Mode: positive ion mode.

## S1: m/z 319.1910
125.096(6) "C8H13O+"; 137.096(4) "C9H13O+"; 149.096(12) "C10H13O+"; 165.091(100) "C10H13O2+"; 177.091(10) "C11H13O2+"; 189.091(9) "C12H13O2+"; 191.107(5) "C12H15O2+"; 203.107(27) "C13H15O2+"; 205.122(5) "C13H17O2+"; 255.174(5) "C18H23O+ (loss of CH2O2 + H2O)"; 273.148(5) "C17H21O3+ (loss of C2H6O)"; 283.169(26) "C19H23O2+ (loss of 2 H2O)"; 301.180(31) "C19H25O3+ (loss of H2O)"; 319.190(10) "precursor"
Best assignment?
Composition C19H27O4+; not identified further. Retention time: 436 s.

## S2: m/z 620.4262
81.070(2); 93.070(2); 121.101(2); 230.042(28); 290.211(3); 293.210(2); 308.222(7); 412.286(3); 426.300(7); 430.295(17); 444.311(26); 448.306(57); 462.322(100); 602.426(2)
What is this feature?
Unknown. Retention time: 454 s.

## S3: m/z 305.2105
95.086(24) "C7H11+"; 107.086(28) "C8H11+"; 121.101(14) "C9H13+"; 125.096(66) "C8H13O+"; 135.117(52) "C10H15+"; 147.117(54) "C11H15+"; 149.133(42) "C11H17+"; 153.091(28) "C9H13O2+"; 159.117(45) "C12H15+"; 205.122(23) "C13H17O2+"; 223.134(100) "C13H19O3+ (loss of C6H10)"; 229.195(26) "C17H25+ (loss of C2H4O3)"; 235.133(63) "C14H19O3+ (loss of C5H10)"; 305.211(61) "precursor"
What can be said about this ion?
Composition C19H29O3+; not identified further. Retention time: 438 s.

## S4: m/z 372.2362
97.102(18) "C7H13+"; 125.096(28) "C8H13O+"; 128.107(78) "C7H14NO+"; 137.096(12) "C9H13O+"; 153.091(14) "C9H13O2+"; 170.118(31) "C9H16NO2+"; 188.128(100) "C9H18NO3+"; 200.128(18) "C10H18NO3+"; 276.196(18) "C17H26NO2+ (loss of C2H8O4)"; 294.206(50) "C17H28NO3+ (loss of C2H6O3)"; 308.222(19) "C18H30NO3+ (loss of CH2O2 + H2O)"; 322.201(37) "C18H28NO4+ (loss of CH6O2)"; 340.212(41) "C18H30NO5+ (loss of CH4O)"; 354.226(49)
Best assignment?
Ion C19H34NO6+, likely [M+H]+ of C19H33NO6; structure open. Retention time: 456 s.

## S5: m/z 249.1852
79.055(16) "C6H7+"; 81.071(18) "C6H9+"; 91.055(12) "C7H7+"; 93.070(32) "C7H9+"; 95.086(16) "C7H11+"; 107.086(25) "C8H11+"; 119.086(14) "C9H11+"; 121.102(53) "C9H13+"; 133.101(20) "C10H13+"; 135.117(25) "C10H15+"; 137.096(12) "C9H13O+"; 213.164(13) "C16H21+ (loss of 2 H2O)"; 231.174(17) "C16H23O+ (loss of H2O)"; 249.185(100) "precursor"
Which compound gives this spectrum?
Composition C16H25O2+; not identified further. Retention time: 462 s.

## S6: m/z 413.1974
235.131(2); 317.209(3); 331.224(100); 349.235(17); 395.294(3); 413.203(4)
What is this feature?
Not annotated. Retention time: 452 s.

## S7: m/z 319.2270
109.102(25) "C8H13+"; 123.117(26) "C9H15+"; 133.101(13) "C10H13+"; 147.117(20) "C11H15+"; 149.096(10) "C10H13O+"; 151.112(20) "C10H15O+"; 163.112(9) "C11H15O+"; 193.122(16) "C12H17O2+"; 199.148(15) "C15H19+"; 245.226(10) "C18H29+ (loss of C2H2O3)"; 255.211(66) "C19H27+ (loss of CH2O2 + H2O)"; 273.221(100) "C19H29O+ (loss of CH2O2)"; 301.216(46) "C20H29O2+ (loss of H2O)"; 319.226(45) "precursor"
What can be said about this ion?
Composition C20H31O3+; not identified further. Class: Prenol lipids. Retention time: 450 s.

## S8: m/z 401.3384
81.070(12) "C6H9+"; 83.086(6) "C6H11+"; 95.086(17) "C7H11+"; 109.102(10) "C8H13+"; 121.101(12) "C9H13+"; 135.117(8) "C10H15+"; 233.226(7); 318.279(21) "C21H36NO+ (loss of CH9NO3)"; 319.226(6); 336.290(66) "C21H38NO2+ (loss of CH7NO2)"; 365.316(100) "C22H41N2O2+ (loss of 2 H2O)"; 366.301(8) "C22H40NO3+ (loss of H2O + NH3)"; 383.328(58) "C22H43N2O3+ (loss of H2O)"; 401.341(17) "precursor"
What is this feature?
Composition C22H45N2O4+; not identified further. Retention time: 427 s.

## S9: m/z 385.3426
81.070(4) "C6H9+"; 95.086(5) "C7H11+"; 98.060(2); 109.102(3); 121.101(3); 135.117(3); 332.295(4); 350.305(67) "C22H40NO2+ (loss of H2O + NH3)"; 367.332(100) "C22H43N2O2+ (loss of H2O)"; 385.342(13) "precursor"
Best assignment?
Ion C22H45N2O3+, likely [M+H]+ of C22H44N2O3; structure open. Retention time: 433 s.

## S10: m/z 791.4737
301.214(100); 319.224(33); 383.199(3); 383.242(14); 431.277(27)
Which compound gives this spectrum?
Not annotated. Retention time: 440 s.

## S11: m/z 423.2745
93.070(13) "C7H9+"; 95.086(14) "C7H11+"; 105.070(7) "C8H9+"; 107.086(8) "C8H11+"; 145.101(10) "C11H13+"; 147.117(8) "C11H15+"; 159.117(7) "C12H15+"; 305.226(7); 323.237(12); 341.247(25) "C23H33O2+ (loss of CH6O4)"; 351.232(17) "C24H31O2+ (loss of H8O4)"; 369.243(9) "C24H33O3+ (loss of 3 H2O)"; 405.264(100) "C24H37O5+ (loss of H2O)"; 423.274(10) "precursor"
Best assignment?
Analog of 12-Ketolithocholic acid (CC(CCC(=O)O)C1CCC2C3CCC4CC(O)CCC4(C)C3CC(=O)C12C); mass difference +31.9898, +O2. (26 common, 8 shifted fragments) Formula C24H38O6, [M+H]+. The link is tentative. Retention time: 433 s.

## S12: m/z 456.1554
206.084(4); 235.087(2); 263.081(100) "C16H11N2O2+"; 281.092(49) "C16H13N2O3+"; 309.087(70) "C17H13N2O4+"; 410.150(6) "C25H20N3O3+ (loss of CH2O2)"; 438.145(3); 456.155(41) "precursor"
What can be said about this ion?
Ion C26H22N3O5+, likely [M+H]+ of C26H21N3O5; structure open. Retention time: 459 s.
Candidates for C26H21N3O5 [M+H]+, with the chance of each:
  0.20 O=C(NC(Cc1ccccc1)C(=O)O)c1cc2c([nH]c3ccccc32)c(-c2ccc(CO)o2)n1 (in silico)
  0.80 none of these

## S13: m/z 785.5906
81.070(21) "C6H9+"; 95.086(6) "C7H11+"; 135.117(10) "C10H15+"; 149.133(6) "C11H17+"; 161.133(19) "C12H17+"; 189.164(6) "C14H21+"; 221.153(9) "C14H21O2+"; 243.211(7) "C18H27+"; 275.201(9) "C18H27O2+"; 339.268(6) "C24H35O+"; 357.279(100) "C24H37O2+"; 358.283(14); 359.286(6); 367.245(10)
Which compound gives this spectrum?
Composition C48H81O8+; not identified further. Class: Steroids and steroid derivatives. Retention time: 457 s.
Candidates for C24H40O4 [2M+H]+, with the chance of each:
  0.30 Hyodeoxycholic acid, CC(CCC(=O)O)C1CCC2C3CC(O)C4CC(O)CCC4(C)C3CCC12C
  0.12 ChenoDeoxyCholic acid, CC(CCC(=O)O)C1CCC2C3C(O)CC4CC(O)CCC4(C)C3CCC12C
  0.04 CC(CCC(=O)O)C1CCC2C3CCC4CC(O)CCC4(C)C3C(O)CC12C
  0.54 none of these

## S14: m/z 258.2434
81.071(4) "C6H9+"; 83.086(3) "C6H11+"; 86.061(2) "C4H8NO+"; 95.086(6) "C7H11+"; 97.102(3) "C7H13+"; 109.102(4) "C8H13+"; 123.117(2) "C9H15+"; 198.222(15) "C13H28N+ (loss of C2H4O2)"; 210.222(2) "C14H28N+ (loss of CH4O2)"; 212.238(9) "C14H30N+ (loss of CH2O2)"; 222.222(3) "C15H28N+ (loss of 2 H2O)"; 228.232(37) "C14H30NO+ (loss of CH2O)"; 240.232(24) "C15H30NO+ (loss of H2O)"; 258.243(100) "precursor"
Best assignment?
Ion C15H32NO2+, likely [M+H]+ of C15H31NO2; structure open. Retention time: 461 s.

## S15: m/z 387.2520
81.071(11) "C6H9+"; 95.086(14) "C7H11+"; 97.065(29) "C6H9O+"; 109.065(30) "C7H9O+"; 145.101(17) "C11H13+"; 197.133(10) "C15H17+"; 199.148(14) "C15H19+"; 209.133(12) "C16H17+"; 305.226(11) "C23H29+ (loss of CH6O4)"; 323.237(94) "C23H31O+ (loss of CH2O2 + H2O)"; 333.220(19) "C24H29O+ (loss of 3 H2O)"; 351.232(45) "C24H31O2+ (loss of 2 H2O)"; 369.242(100) "C24H33O3+ (loss of H2O)"; 387.254(30) "precursor"
Annotation?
Composition C24H35O4+; not identified further. Class: Steroids and steroid derivatives. Retention time: 451 s.

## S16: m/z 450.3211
76.040(15) "C2H6NO2+"; 107.086(7) "C8H11+"; 121.101(6) "C9H13+"; 135.117(9) "C10H15+"; 147.117(7) "C11H15+"; 158.081(9) "C7H12NO3+"; 161.132(8) "C12H17+"; 201.164(7) "C15H21+"; 211.148(9) "C16H19+"; 215.179(14) "C16H23+"; 229.159(7) "C16H21O+"; 321.258(23) "C24H33+"; 339.268(34) "C24H35O+"; 414.300(100) "C26H40NO3+ (loss of 2 H2O)"
Which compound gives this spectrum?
Glycoursodeoxycholic acid, CC(CCC(=O)NCC(=O)O)C1CCC2C3C(O)CC4CC(O)CCC4(C)C3CCC12C or a close isomer (C26H43NO5, [M+H]+). Retention time: 459 s.
Candidates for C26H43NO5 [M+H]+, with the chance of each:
  0.30 glycodeoxycholic acid, CC(CCC(=O)NCC(=O)O)C1CCC2C3CCC4CC(O)CCC4(C)C3CC(O)C12C
  0.11 Glycoursodeoxycholic acid, CC(CCC(=O)NCC(=O)O)C1CCC2C3C(O)CC4CC(O)CCC4(C)C3CCC12C
  0.59 none of these

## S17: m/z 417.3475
84.081(32) "C5H10N+"; 130.086(10) "C6H12NO2+"; 288.268(87) "C20H34N+"; 335.189(2); 372.326(18) "C25H42NO+ (loss of CH3NO)"; 417.348(100) "precursor"
Identity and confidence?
Level 4: C26H44N2O2 | [M+H]+. Retention time: 430 s.

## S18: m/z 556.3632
81.071(15) "C6H9+"; 93.070(9) "C7H9+"; 95.086(16) "C7H11+"; 109.101(11) "C8H13+"; 115.076(10) "C6H11O2+"; 120.081(69) "C8H10N+"; 166.086(100) "C9H12NO2+"; 182.082(12) "C9H12NO3+"; 277.089(14); 293.211(19) "C18H29O3+"; 337.254(10) "C24H33O+"; 355.264(13) "C24H35O2+"; 502.333(10) "C33H44NO3+ (loss of 3 H2O)"; 520.342(25) "C33H46NO4+ (loss of 2 H2O)"
What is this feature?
Ion C33H50NO6+, likely [M+H]+ of C33H49NO6; structure open. Retention time: 448 s.
Candidates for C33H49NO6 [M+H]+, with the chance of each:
  0.18 Tyr-HDCA, CC(CCC(=O)NC(Cc1ccc(O)cc1)C(=O)O)C1CCC2C3CC(O)C4CC(O)CCC4(C)C3CCC12C (in silico)
  0.03 Tyr-DCA, CC(CCC(=O)NC(Cc1ccc(O)cc1)C(=O)O)C1CCC2C3CCC4CC(O)CCC4(C)C3CC(O)C12C
  0.79 none of these

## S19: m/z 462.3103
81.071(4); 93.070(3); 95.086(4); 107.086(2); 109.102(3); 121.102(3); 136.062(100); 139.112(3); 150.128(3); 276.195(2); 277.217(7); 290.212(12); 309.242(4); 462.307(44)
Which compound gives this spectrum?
No annotation. Retention time: 452 s.

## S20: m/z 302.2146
81.071(32) "C6H9+"; 83.086(13) "C6H11+"; 95.086(40) "C7H11+"; 97.102(11) "C7H13+"; 107.086(13) "C8H11+"; 109.102(37) "C8H13+"; 119.086(14) "C9H11+"; 123.117(15) "C9H15+"; 133.101(21) "C10H13+"; 147.117(11) "C11H15+"; 165.164(100) "C12H21+"; 189.164(71) "C14H21+"; 207.175(38) "C14H23O+ (loss of C2H9NOS)"; 285.188(23) "C16H29O2S+ (loss of NH3)"
Which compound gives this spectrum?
Composition C16H32NO2S+; not identified further. Retention time: 462 s.

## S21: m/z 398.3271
81.071(5) "C6H9+"; 95.086(4) "C7H11+"; 97.102(2) "C7H13+"; 102.092(13) "C5H12NO+"; 107.086(3) "C8H11+"; 109.102(2) "C8H13+"; 114.128(4) "C7H16N+"; 211.133(5) "C12H19O3+"; 212.201(12) "C13H26NO+"; 242.212(7) "C14H28NO2+"; 266.211(3) "C16H28NO2+"; 284.222(3) "C16H30NO3+"; 357.278(5); 398.327(100) "precursor"
Which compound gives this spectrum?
Tentative composition C23H44NO4+. Retention time: 446 s.

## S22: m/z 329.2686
81.070(40) "C6H9+"; 93.070(10) "C7H9+"; 95.086(47) "C7H11+"; 107.086(11) "C8H11+"; 109.102(31) "C8H13+"; 121.101(16) "C9H13+"; 123.117(17) "C9H15+"; 135.117(14) "C10H15+"; 147.117(10) "C11H15+"; 161.132(10) "C12H17+"; 243.211(13) "C18H27+ (loss of CH10O4)"; 261.221(31) "C18H29O+ (loss of CH8O3)"; 279.232(100) "C18H31O2+ (loss of CH6O2)"; 297.242(15) "C18H33O3+ (loss of CH4O)"
Annotation?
Ion C19H37O4+, likely [M+H]+ of C19H36O4; structure open. Retention time: 446 s.

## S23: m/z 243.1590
81.070(13) "C6H9+"; 91.055(8) "C7H7+"; 105.070(11) "C8H9+"; 119.086(11) "C9H11+"; 121.101(8) "C9H13+"; 123.117(12) "C9H15+"; 133.101(4) "C10H13+"; 147.117(73) "C11H15+ (loss of C2H8O4)"; 157.101(13) "C12H13+ (loss of CH10O4)"; 165.127(36) "C11H17O+ (loss of C2H6O3)"; 175.112(20) "C12H15O+ (loss of CH8O3)"; 193.122(15) "C12H17O2+ (loss of CH6O2)"; 211.133(7) "C12H19O3+ (loss of CH4O)"; 229.143(100) "C12H21O4+ (loss of CH2)"
Identity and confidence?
Composition C13H23O4+; not identified further. Retention time: 441 s.

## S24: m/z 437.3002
84.081(9) "C5H10N+"; 97.102(8) "C7H13+"; 125.096(9) "C8H13O+"; 130.086(6) "C6H12NO2+"; 204.175(67) "C14H22N+"; 258.185(11) "C17H24NO+"; 267.207(58) "C15H27N2O2+"; 275.212(9) "C17H27N2O+"; 276.196(100) "C17H26NO2+"; 321.217(25) "C18H29N2O3+"; 339.228(58) "C18H31N2O4+ (loss of C6H10O)"; 374.269(8) "C23H36NO3+ (loss of CH5NO2)"; 419.289(12) "C24H39N2O4+ (loss of H2O)"; 437.300(66) "precursor"
Identity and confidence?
Tentative composition C24H41N2O5+. Retention time: 444 s.

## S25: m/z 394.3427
100.076(76) "C5H10NO+"; 171.149(3); 278.248(11) "C18H32NO+"; 348.290(2); 376.332(2); 377.317(5) "C23H41N2O2+ (loss of NH3)"; 394.343(100) "precursor"
Identity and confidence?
Ion C23H44N3O2+, likely [M+H]+ of C23H43N3O2; structure open. Retention time: 434 s.
Candidates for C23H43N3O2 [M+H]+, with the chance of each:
  0.15 CCCCCC=CCC=CCCCC(=O)NCCCCNCCCNC(C)=O (in silico)
  0.85 none of these

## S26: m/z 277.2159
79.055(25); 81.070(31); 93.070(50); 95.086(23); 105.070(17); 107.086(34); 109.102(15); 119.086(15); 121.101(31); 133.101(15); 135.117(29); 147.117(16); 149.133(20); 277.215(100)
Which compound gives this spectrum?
Unassigned. Retention time: 443 s.

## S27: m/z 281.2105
81.071(39) "C6H9+"; 83.086(37) "C6H11+"; 93.070(28) "C7H9+"; 95.086(39) "C7H11+"; 97.102(35) "C7H13+"; 107.086(31) "C8H11+"; 121.102(70) "C9H13+"; 133.101(38) "C10H13+"; 135.117(35) "C10H15+"; 137.096(33) "C9H13O+"; 151.112(37) "C10H15O+"; 231.174(32) "C16H23O+ (loss of CH6O2)"; 249.185(100) "C16H25O2+ (loss of CH4O)"; 281.211(36) "precursor"
Which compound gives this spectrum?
Composition C17H29O3+; not identified further. Retention time: 462 s.

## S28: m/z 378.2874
81.069(14) "C6H9+"; 95.085(16) "C7H11+"; 109.101(13) "C8H13+"; 121.101(13) "C9H13+"; 133.101(11) "C10H13+"; 149.096(10) "C10H13O+"; 153.091(11) "C9H13O2+"; 239.179(9); 257.190(18); 275.201(87) "C18H27O2+"; 289.216(12) "C19H29O2+ (loss of H11NO4)"; 293.211(100) "C18H29O3+ (loss of CH11NO3)"; 307.227(27) "C19H31O3+ (loss of H9NO3)"; 325.237(38) "C19H33O4+ (loss of 2 H2O + NH3)"
Annotation?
Ion C19H40NO6+, likely [M+NH4]+ of C19H36O6; structure open. Class: Fatty Acyls. Retention time: 440 s.

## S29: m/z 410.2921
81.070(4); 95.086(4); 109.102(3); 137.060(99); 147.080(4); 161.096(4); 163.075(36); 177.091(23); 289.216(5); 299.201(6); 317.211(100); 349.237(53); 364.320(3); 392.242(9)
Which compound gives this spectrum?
No annotation. Retention time: 447 s.

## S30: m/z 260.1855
81.070(5) "C6H9+"; 91.055(2); 105.070(4) "C8H9+"; 119.086(4); 121.101(3); 123.117(5) "C9H15+"; 147.117(34) "C11H15+"; 157.101(5) "C12H13+"; 165.127(18) "C11H17O+ (loss of C2H9NO3)"; 175.112(9) "C12H15O+ (loss of CH11NO3)"; 193.122(8) "C12H17O2+ (loss of CH9NO2)"; 211.133(7) "C12H19O3+ (loss of CH7NO)"; 229.143(100) "C12H21O4+ (loss of CH5N)"; 243.159(10) "C13H23O4+ (loss of NH3)"
Which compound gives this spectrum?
Composition C13H26NO4+; not identified further. Retention time: 441 s.

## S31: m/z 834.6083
159.117(2); 213.164(3); 245.154(4); 319.242(4) "C24H31+"; 337.252(6) "C24H33O+"; 355.263(100) "C24H35O2+"; 373.274(57) "C24H37O3+"; 391.284(3); 426.321(12) "C24H44NO5+"
What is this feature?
Composition C48H84NO10+; not identified further. Retention time: 441 s.

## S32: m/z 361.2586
81.070(24) "C6H9+"; 95.086(23) "C7H11+"; 107.086(13) "C8H11+"; 109.101(19) "C8H13+"; 121.101(22) "C9H13+"; 133.101(16) "C10H13+"; 147.117(14) "C11H15+"; 153.091(13) "C9H13O2+"; 167.107(14) "C10H15O2+"; 257.190(20) "C18H25O+"; 275.200(100) "C18H27O2+ (loss of CH10O4)"; 293.211(100) "C18H29O3+ (loss of CH8O3)"; 307.227(20) "C19H31O3+ (loss of 3 H2O)"; 325.237(13) "C19H33O4+ (loss of 2 H2O)"
Best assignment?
Ion C19H37O6+, likely [M+H]+ of C19H36O6; structure open. Retention time: 439 s.

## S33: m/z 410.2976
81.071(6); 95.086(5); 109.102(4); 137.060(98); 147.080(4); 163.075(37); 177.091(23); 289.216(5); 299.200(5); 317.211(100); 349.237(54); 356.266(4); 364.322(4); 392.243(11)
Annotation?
Unassigned. Retention time: 448 s.

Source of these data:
MS platform: Q Exactive
Study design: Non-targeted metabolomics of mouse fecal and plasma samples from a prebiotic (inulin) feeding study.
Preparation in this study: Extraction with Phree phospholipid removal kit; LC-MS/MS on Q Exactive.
Run type: pooled QC
Data set: Plasma and Fecal Samples
